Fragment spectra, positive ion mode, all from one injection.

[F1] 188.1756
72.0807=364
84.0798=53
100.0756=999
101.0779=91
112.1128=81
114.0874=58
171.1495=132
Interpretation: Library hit: N1-Acetylspermidine; C9H21N3O; [M+H]+; CC(=O)NCCCNCCCCN. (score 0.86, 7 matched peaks). Elutes at 14 s.
Peak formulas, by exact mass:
  72.0807: C4H10N+ (*CCCCN)
  84.0798: C5H10N+ (C4H12N2O lost)
  100.0756: C5H10NO+ (*CCCNC(C)=O)
  112.1128: C7H14N+ (C2H8N2O lost)
  171.1495: C9H19N2O+ (NH3 lost)

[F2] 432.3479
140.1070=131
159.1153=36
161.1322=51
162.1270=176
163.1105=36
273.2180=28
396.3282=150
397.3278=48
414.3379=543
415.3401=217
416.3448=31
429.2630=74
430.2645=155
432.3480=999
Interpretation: Likely formula C27H45NO3 ([M+H]+, ion C27H46NO3+). Class: Steroids and steroid derivatives. Elutes at 276 s.
Peak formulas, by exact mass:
  140.1070: C8H14NO+
  161.1322: C12H17+
  162.1270: C11H16N+
  163.1105: C11H15O+
  396.3282: C27H42NO+ (2 H2O lost)
  414.3379: C27H44NO2+ (H2O lost)
  432.3480: C27H46NO3+ (precursor)

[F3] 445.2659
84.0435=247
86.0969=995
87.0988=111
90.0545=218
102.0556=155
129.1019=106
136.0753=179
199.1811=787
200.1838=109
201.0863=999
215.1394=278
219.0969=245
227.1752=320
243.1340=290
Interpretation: Likely formula C20H36N4O7 ([M+H]+, ion C20H37N4O7+). Elutes at 155 s.
Peak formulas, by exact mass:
  84.0435: C4H6NO+
  86.0969: C5H12N+
  90.0545: C3H8NO2+
  102.0556: C4H8NO2+
  129.1019: C6H13N2O+
  136.0753: C8H10NO+
  199.1811: C11H23N2O+
  201.0863: C8H13N2O4+
  215.1394: C10H19N2O3+
  219.0969: C8H15N2O5+
  227.1752: C12H23N2O2+
  243.1340: C11H19N2O4+

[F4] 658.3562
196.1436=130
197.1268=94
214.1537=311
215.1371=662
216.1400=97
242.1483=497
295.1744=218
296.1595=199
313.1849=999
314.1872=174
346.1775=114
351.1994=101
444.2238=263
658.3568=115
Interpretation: Likely formula C29H51N7O8S ([M+H]+, ion C29H52N7O8S+). Elutes at 207 s.
Peak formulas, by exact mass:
  196.1436: C10H18N3O+
  214.1537: C10H20N3O2+
  658.3568: C29H52N7O8S+ (precursor)

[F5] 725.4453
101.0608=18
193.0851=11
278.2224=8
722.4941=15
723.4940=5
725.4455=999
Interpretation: Likely formula C37H66O12 ([M+Na]+, ion C37H66NaO12+). This ion alone may not settle the call. Elutes at 442 s.
Peak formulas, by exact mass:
  101.0608: C5H9O2+
  193.0851: C11H13O3+
  725.4455: C37H66NaO12+ (precursor)

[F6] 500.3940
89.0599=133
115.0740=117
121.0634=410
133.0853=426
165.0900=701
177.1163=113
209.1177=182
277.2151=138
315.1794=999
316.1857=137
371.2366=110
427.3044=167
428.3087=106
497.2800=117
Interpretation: Likely formula C28H50O6 ([M+NH4]+, ion C28H54NO6+). Elutes at 467 s.
Peak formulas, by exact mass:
  115.0740: C6H11O2+
  121.0634: C8H9O+
  165.0900: C10H13O2+
  209.1177: C12H17O3+
  315.1794: C16H27O6+ (C12H27N lost)
  427.3044: C24H43O6+ (C4H11N lost)
Ranked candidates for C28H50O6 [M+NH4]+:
  CC(C)(C)CC(C)(C)c1ccc(OCCOCCOCCOCCOCCOC(C)(C)C)cc1 (in silico), p=0.19
  not listed, p=0.81

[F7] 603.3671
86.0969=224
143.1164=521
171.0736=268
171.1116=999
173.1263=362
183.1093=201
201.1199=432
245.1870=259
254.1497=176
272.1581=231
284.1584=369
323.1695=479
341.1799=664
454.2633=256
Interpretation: Likely formula C27H50N6O9 ([M+H]+, ion C27H51N6O9+). Elutes at 208 s.
Peak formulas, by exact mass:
  86.0969: C5H12N+
  171.0736: C5H9N5O2+•
  171.1116: C8H15N2O2+
  183.1093: C4H15N4O4+
  245.1870: C12H25N2O3+
  254.1497: C12H20N3O3+
  454.2633: C21H36N5O6+ (C6H15NO3 lost)

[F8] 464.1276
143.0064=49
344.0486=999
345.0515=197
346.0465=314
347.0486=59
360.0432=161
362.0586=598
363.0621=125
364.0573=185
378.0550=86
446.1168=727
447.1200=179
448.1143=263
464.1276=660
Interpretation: Likely formula C23H23ClFNO6 ([M+H]+, ion C23H24ClFNO6+). Elutes at 328 s.
Peak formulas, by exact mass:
  143.0064: C7H5ClF+
  360.0432: C18H12ClFNO4+ (C5H12O2 lost)
  364.0573: C17H15ClNO6+ (C6H9F lost)
  378.0550: C18H14ClFNO5+ (C5H10O lost)
  446.1168: C23H22ClFNO5+ (H2O lost)
  464.1276: C23H24ClFNO6+ (precursor)
Ranked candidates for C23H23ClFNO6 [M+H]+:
  COc1cc2c(cc1Cc1cccc(Cl)c1F)c(=O)c(C(=O)O)cn2C(CO)C(C)CO (in silico), p=0.18
  COc1cc(Cc2cccc(Cl)c2F)c2c(c1)N(C(CO)C(C)C)C(=O)C(C(=O)O)C2=O, p=0.03
  not listed, p=0.79

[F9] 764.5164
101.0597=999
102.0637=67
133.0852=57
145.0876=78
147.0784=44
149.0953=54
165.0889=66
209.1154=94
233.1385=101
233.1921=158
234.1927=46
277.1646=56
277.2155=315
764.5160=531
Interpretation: Likely formula C39H70O13 ([M+NH4]+, ion C39H74NO13+). Elutes at 441 s.
Peak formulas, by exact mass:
  101.0597: C5H9O2+
  133.0852: C6H13O3+
  149.0953: C10H13O+
  209.1154: C12H17O3+
  233.1385: C11H21O5+
  277.1646: C13H25O6+
  277.2155: C18H29O2+
  764.5160: C39H74NO13+ (precursor)
Ranked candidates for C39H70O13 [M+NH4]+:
  CCCCCCCCc1ccc(OCCOCCOCCOCCOCCOCCOCCOCCOCCOCCOCCOC(=O)CC)cc1 (in silico), p=0.08
  CCCCCCCCc1ccc(OCCOCCOCCOCCOCCOCCOCCOCCOCCOCCOCCC(=O)OCC)cc1, p=0.08
  CCC(=O)OCCOCCOCCOCCOCCOCCOCCOCCOCCOCCOCCOc1ccc(C(C)(C)CC(C)(C)C)cc1 (in silico), p=0.05
  not listed, p=0.79

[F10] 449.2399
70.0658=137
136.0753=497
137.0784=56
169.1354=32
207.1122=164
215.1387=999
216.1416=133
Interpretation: Likely formula C22H32N4O6 ([M+H]+, ion C22H33N4O6+). Elutes at 160 s.
Peak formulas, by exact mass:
  70.0658: C4H8N+
  136.0753: C8H10NO+
  207.1122: C11H15N2O2+
  215.1387: C10H19N2O3+
Ranked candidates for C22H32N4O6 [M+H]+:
  CC(N)C(=O)NC(Cc1ccc(O)cc1)C(=O)N1CCCC1C(=O)NC(C(=O)O)C(C)C (in silico), p=0.09
  CC(NC(=O)C(N)Cc1ccc(O)cc1)C(=O)N1CCCC1C(=O)NC(C(=O)O)C(C)C (in silico), p=0.05
  not listed, p=0.86

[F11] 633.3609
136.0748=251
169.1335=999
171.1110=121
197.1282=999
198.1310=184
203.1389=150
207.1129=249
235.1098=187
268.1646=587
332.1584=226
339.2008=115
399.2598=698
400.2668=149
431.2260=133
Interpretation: Likely formula C31H48N6O8 ([M+H]+, ion C31H49N6O8+). Elutes at 207 s.
Peak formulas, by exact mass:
  136.0748: C8H10NO+
  169.1335: C9H17N2O+
  197.1282: C10H17N2O2+
  203.1389: C9H19N2O3+
  207.1129: C11H15N2O2+
  268.1646: C13H22N3O3+
  399.2598: C19H35N4O5+

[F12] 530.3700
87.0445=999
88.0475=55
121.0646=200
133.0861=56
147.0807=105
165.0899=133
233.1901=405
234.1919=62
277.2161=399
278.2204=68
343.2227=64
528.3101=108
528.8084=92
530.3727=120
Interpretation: Likely formula C28H48O8 ([M+NH4]+, ion C28H52NO8+). Elutes at 433 s.
Peak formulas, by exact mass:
  87.0445: C4H7O2+
  121.0646: C8H9O+
  147.0807: C10H11O+
  165.0899: C10H13O2+
  233.1901: C16H25O+
  277.2161: C18H29O2+
  530.3727: C28H52NO8+ (precursor)
Ranked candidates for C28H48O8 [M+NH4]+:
  CCCCCCCCc1ccc(OCCOCCOCCOCCOCCOCCOC(C)=O)cc1, p=0.27
  not listed, p=0.73

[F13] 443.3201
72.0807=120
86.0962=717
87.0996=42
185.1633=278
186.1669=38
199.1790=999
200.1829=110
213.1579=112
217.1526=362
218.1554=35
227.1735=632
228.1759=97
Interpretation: Likely formula C22H42N4O5 ([M+H]+, ion C22H43N4O5+). Class: Polypeptides. Elutes at 207 s.
Peak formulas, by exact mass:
  72.0807: C4H10N+
  86.0962: C5H12N+
  185.1633: C10H21N2O+
  199.1790: C11H23N2O+
  213.1579: C11H21N2O2+
  217.1526: C10H21N2O3+
  227.1735: C12H23N2O2+
Ranked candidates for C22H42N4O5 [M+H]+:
  CCC(C)C(N)C(=O)NC(C(=O)NC(C(=O)NC(C(=O)O)C(C)C)C(C)C)C(C)CC, p=0.20
  CCC(C)C(NC(=O)C(N)CC(C)C)C(=O)NC(C(=O)NC(C(=O)O)C(C)C)C(C)C (in silico), p=0.07
  CCC(C)C(N)C(=O)NC(CC(C)C)C(=O)NC(C(=O)NC(C(=O)O)C(C)C)C(C)C (in silico), p=0.04
  not listed, p=0.69

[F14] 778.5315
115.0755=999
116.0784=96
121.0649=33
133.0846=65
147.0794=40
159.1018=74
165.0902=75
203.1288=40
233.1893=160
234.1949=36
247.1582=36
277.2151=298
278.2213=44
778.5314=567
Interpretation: Likely formula C40H72O13 ([M+NH4]+, ion C40H76NO13+). Elutes at 454 s.
Peak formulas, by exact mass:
  115.0755: C6H11O2+
  133.0846: C6H13O3+
  147.0794: C10H11O+
  159.1018: C8H15O3+
  165.0902: C10H13O2+
  203.1288: C10H19O4+
  233.1893: C16H25O+
  277.2151: C18H29O2+
  778.5314: C40H76NO13+ (precursor)
Ranked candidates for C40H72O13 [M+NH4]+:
  CCCCCCCCc1ccc(OCCOCCOCCOCCOCCOCCOCCOCCOCCOCCOCCOC(=O)CCC)cc1, p=0.48
  CCCC(=O)OCCOCCOCCOCCOCCOCCOCCOCCOCCOCCOCCOc1ccc(C(C)(C)CC(C)(C)C)cc1 (in silico), p=0.05
  not listed, p=0.47

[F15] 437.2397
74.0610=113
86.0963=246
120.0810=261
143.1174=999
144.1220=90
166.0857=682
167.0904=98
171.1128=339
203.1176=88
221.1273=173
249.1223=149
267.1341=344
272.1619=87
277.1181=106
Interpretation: Likely formula C21H32N4O6 ([M+H]+, ion C21H33N4O6+). Elutes at 201 s.
Peak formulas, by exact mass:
  74.0610: C3H8NO+
  86.0963: C5H12N+
  120.0810: C8H10N+
  143.1174: C7H15N2O+
  166.0857: C9H12NO2+
  171.1128: C8H15N2O2+
  203.1176: C12H15N2O+
  221.1273: C12H17N2O2+
  249.1223: C13H17N2O3+ (C8H16N2O3 lost)
  267.1341: C13H19N2O4+ (C8H14N2O2 lost)
  277.1181: C14H17N2O4+ (C7H16N2O2 lost)
Ranked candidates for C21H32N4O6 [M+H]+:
  CC(C)CC(NC(=O)CN)C(=O)NC(C(=O)NC(Cc1ccccc1)C(=O)O)C(C)O (in silico), p=0.12
  CCC(C)C(NC(=O)CN)C(=O)NC(C(=O)NC(Cc1ccccc1)C(=O)O)C(C)O (in silico), p=0.04
  not listed, p=0.84

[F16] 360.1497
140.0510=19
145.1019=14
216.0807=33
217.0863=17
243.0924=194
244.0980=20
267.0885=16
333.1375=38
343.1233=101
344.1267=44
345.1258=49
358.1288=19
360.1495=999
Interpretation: Likely formula C25H17N3 ([M+H]+, ion C25H18N3+). Elutes at 283 s.
Peak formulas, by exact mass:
  216.0807: C16H10N+ (C9H8N2 lost)
  243.0924: C17H11N2+ (C8H7N lost)
  333.1375: C24H17N2+ (HCN lost)
  343.1233: C25H15N2+ (NH3 lost)
  345.1258: C24H15N3+•
  360.1495: C25H18N3+ (precursor)
Ranked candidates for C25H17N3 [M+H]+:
  Turbomycin A, C1=Nc2ccccc2C1=C(c1c[nH]c2ccccc12)c1c[nH]c2ccccc12, p=0.25
  2,3-bis(1H-indol-3-yl)quinoline, c1ccc2nc(-c3c[nH]c4ccccc34)c(-c3c[nH]c4ccccc34)cc2c1, p=0.05
  2-[bis(1H-indol-2-yl)methylidene]indole, C1=c2ccccc2=NC1=C(c1cc2ccccc2[nH]1)c1cc2ccccc2[nH]1, p=0.04
  not listed, p=0.66

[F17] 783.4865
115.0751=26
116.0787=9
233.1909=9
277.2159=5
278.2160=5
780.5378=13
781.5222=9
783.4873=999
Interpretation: Likely formula C40H72O13 ([M+Na]+, ion C40H72NaO13+). This ion alone may not settle the call. Elutes at 454 s.
Peak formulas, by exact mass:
  115.0751: C6H11O2+
  233.1909: C16H25O+
  277.2159: C18H29O2+
  783.4873: C40H72NaO13+ (precursor)

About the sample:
Organism or sample type: Homo sapiens
Mass spectrometer: maXis
Preparation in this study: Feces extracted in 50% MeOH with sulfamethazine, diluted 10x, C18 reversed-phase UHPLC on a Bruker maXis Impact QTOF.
Sample: material: feces; clinical group: HIV infection with opioid and methamphetamine addiction; treatment: with buffer; extract: 50% methanol; method: C18 RP-UHPLC, Bruker maXis Impact
Data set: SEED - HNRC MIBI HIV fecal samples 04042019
